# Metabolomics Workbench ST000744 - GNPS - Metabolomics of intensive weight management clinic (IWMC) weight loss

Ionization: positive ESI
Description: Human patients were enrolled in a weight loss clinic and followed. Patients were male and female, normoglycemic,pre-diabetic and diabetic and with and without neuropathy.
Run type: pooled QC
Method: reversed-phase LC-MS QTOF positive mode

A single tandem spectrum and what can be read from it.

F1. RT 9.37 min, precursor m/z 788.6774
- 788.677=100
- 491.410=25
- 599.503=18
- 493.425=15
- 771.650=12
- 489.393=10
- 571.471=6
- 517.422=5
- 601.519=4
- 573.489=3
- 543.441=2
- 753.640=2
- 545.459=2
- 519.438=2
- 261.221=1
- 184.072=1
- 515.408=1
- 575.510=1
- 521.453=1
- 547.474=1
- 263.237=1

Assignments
F1 (788.6774): Level 3: TG 46:4 | C49H86O6 | [M+NH4]+.
Peak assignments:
  m/z 788.677 C49H90NO6+ precursor
  m/z 771.650 C49H87O6+
  m/z 753.640 C49H85O5+
  m/z 601.519 C39H69O4+
  m/z 599.503 C39H67O4+
  m/z 573.489 C37H65O4+
  m/z 571.471 C37H63O4+
  m/z 545.459 C35H61O4+
  m/z 543.441 C35H59O4+
  m/z 519.438 C33H59O4+
  m/z 517.422 C33H57O4+
  m/z 515.408 C33H55O4+
  m/z 493.425 C31H57O4+
  m/z 491.410 C31H55O4+
  m/z 489.393 C31H53O4+
  m/z 261.221 C18H29O+
